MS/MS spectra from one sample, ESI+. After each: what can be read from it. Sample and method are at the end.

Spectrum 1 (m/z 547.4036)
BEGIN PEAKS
113.131 ; intensité 778 <C8H17+>
179.062 ; intensité 581
193.011 ; intensité 4529 <C9H5O5+>
194.017 ; intensité 574
211.021 ; intensité 453
229.925 ; intensité 453
256.092 ; intensité 264
304.808 ; intensité 378
304.914 ; intensité 219
305.139 ; intensité 10000 <C17H21O5+>
306.139 ; intensité 2181
307.112 ; intensité 317
307.152 ; intensité 785
323.148 ; intensité 3042 <C17H23O6+>
324.130 ; intensité 438
339.177 ; intensité 506
346.165 ; intensité 272
347.162 ; intensité 219
382.907 ; intensité 219
397.330 ; intensité 234
400.131 ; intensité 362
417.299 ; intensité 272
435.254 ; intensité 528
435.276 ; intensité 407 <C25H39O6+ (loss of C8H16)>
469.255 ; intensité 309
508.540 ; intensité 378
544.375 ; intensité 287
END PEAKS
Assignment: C33H54O6, [M+H]+: Tris(2-ethylhexyl)trimellitate or an isomer (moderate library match). CCCCC(CC)COC(=O)c1ccc(C(=O)OCC(CC)CCCC)c(C(=O)OCC(CC)CCCC)c1. (Benzene and substituted derivatives). RT = 592 s

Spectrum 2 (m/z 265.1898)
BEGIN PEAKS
133.068 ; intensité 562
163.117 ; intensité 255
166.089 ; intensité 527
219.165 ; intensité 342
219.191 ; intensité 290
221.146 ; intensité 369
244.162 ; intensité 659
247.149 ; intensité 992
247.181 ; intensité 3750 <C15H23N2O+ (loss of H2O)>
247.789 ; intensité 158
248.167 ; intensité 693 <C15H22NO2+ (loss of NH3)>
248.189 ; intensité 360
265.191 ; intensité 10000 <C15H25N2O2+ (precursor)>
END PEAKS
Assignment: Composition C15H25N2O2+; not identified further. Confidence 0.94. RT = 261 s

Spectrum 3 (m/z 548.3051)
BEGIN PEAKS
136.075 ; intensité 301
183.148 ; intensité 1550 <C10H19N2O+>
189.121 ; intensité 569
211.141 ; intensité 1255 <C6H19N4O4+>
212.145 ; intensité 305
229.153 ; intensité 325
235.143 ; intensité 638 <C13H19N2O2+>
263.139 ; intensité 484 <C14H19N2O3+>
279.129 ; intensité 625 <C9H19N4O6+>
286.174 ; intensité 10000
287.177 ; intensité 1637
288.180 ; intensité 254
320.158 ; intensité 446
473.273 ; intensité 351
546.293 ; intensité 644
548.303 ; intensité 2268 <C27H42N5O7+ (precursor)>
END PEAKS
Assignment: Likely formula C27H41N5O7 ([M+H]+, ion C27H42N5O7+). Likely class: Polypeptides. Confidence 0.99. RT = 153 s.
Chance of each structure for C27H41N5O7 [M+H]+: CC(C)CC(NC(=O)C1CCCN1C(=O)C(NC(=O)C(N)Cc1ccc(O)cc1)C(C)C)C(=O)NCC(=O)O (in silico) (0.09) | CCC(C)C(NC(=O)C1CCCN1C(=O)C(NC(=O)C(N)Cc1ccc(O)cc1)C(C)C)C(=O)NCC(=O)O (in silico) (0.04) | other (0.87)

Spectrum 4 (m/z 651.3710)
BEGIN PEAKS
136.079 ; intensité 202
147.076 ; intensité 402 <C5H11N2O3+>
169.128 ; intensité 202
185.123 ; intensité 206
217.134 ; intensité 240
229.153 ; intensité 1024 <C11H21N2O3+>
241.138 ; intensité 206
244.082 ; intensité 476
244.127 ; intensité 10000
245.125 ; intensité 1306
246.131 ; intensité 229
263.134 ; intensité 244
286.178 ; intensité 242
298.211 ; intensité 257
309.179 ; intensité 792
310.210 ; intensité 336
340.157 ; intensité 208
344.179 ; intensité 300
383.222 ; intensité 280
408.247 ; intensité 257
409.253 ; intensité 254
651.374 ; intensité 430 <C31H51N6O9+ (precursor)>
END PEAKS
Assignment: Composition C31H51N6O9+; not identified further. Confidence 0.97. RT = 239 s

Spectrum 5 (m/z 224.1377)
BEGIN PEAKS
86.098 ; intensité 177 <C5H12N+ (loss of C6H6N2O2)>
103.049 ; intensité 59
115.085 ; intensité 118 <C5H11N2O+ (loss of C6H7NO)>
120.075 ; intensité 320 <C3H10N3O2+ (loss of C8H8)>
123.091 ; intensité 342 <C7H11N2+ (loss of C4H7NO2)>
129.076 ; intensité 58
129.103 ; intensité 103
130.052 ; intensité 63
130.103 ; intensité 77
131.050 ; intensité 81
132.106 ; intensité 60
135.092 ; intensité 959 <C8H11N2+ (loss of C3H7NO2)>
136.092 ; intensité 60
153.067 ; intensité 62
160.091 ; intensité 62
161.060 ; intensité 62
161.078 ; intensité 85
161.106 ; intensité 424 <C10H13N2+ (loss of CH5NO2)>
163.120 ; intensité 229
166.086 ; intensité 244 <C9H12NO2+ (loss of C2H6N2)>
167.088 ; intensité 85
173.123 ; intensité 66
177.101 ; intensité 158 <C10H13N2O+ (loss of CH5NO)>
178.000 ; intensité 64
178.133 ; intensité 2739 <C10H16N3+ (loss of CH2O2)>
179.117 ; intensité 1123 <C10H15N2O+ (loss of CH3NO)>
180.121 ; intensité 347
186.104 ; intensité 68
189.100 ; intensité 303 <C11H13N2O+ (loss of H2O + NH3)>
190.110 ; intensité 142
194.005 ; intensité 62
195.083 ; intensité 76
195.115 ; intensité 68
206.123 ; intensité 106
207.111 ; intensité 593 <C11H15N2O2+ (loss of NH3)>
224.138 ; intensité 10000 <C11H18N3O2+ (precursor)>
END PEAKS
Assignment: Likely formula C11H17N3O2 ([M+H]+, ion C11H18N3O2+). Likely class: Carboxylic acids and derivatives. Confidence 0.89. RT = 51 s

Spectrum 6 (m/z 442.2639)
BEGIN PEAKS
147.075 ; intensité 318
169.135 ; intensité 231
173.129 ; intensité 354
185.164 ; intensité 320
197.128 ; intensité 315
213.084 ; intensité 420 <C4H13N4O6+>
215.139 ; intensité 560 <C10H19N2O3+>
227.101 ; intensité 536
230.112 ; intensité 10000 <C9H16N3O4+>
231.114 ; intensité 818
244.128 ; intensité 9097 <C10H18N3O4+ (loss of C10H18N2O2)>
245.132 ; intensité 803
407.183 ; intensité 205
440.253 ; intensité 370
442.265 ; intensité 1639 <C20H36N5O6+ (precursor)>
END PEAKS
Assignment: Likely formula C20H35N5O6 ([M+H]+, ion C20H36N5O6+). Confidence 0.96. RT = 48 s

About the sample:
Sample origin: Staphylococcus saprophyticus
Acquired on: maXis
Study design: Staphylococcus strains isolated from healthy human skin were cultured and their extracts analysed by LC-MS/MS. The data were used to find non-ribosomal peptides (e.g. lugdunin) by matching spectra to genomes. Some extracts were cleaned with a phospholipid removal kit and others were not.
Material: bacterial culture supernatant extract
Medium: Tryptic Soy Broth
Extract: methanol
Setting: healthy human skin isolate
Dataset: Staphylococcus healthy skin isolates
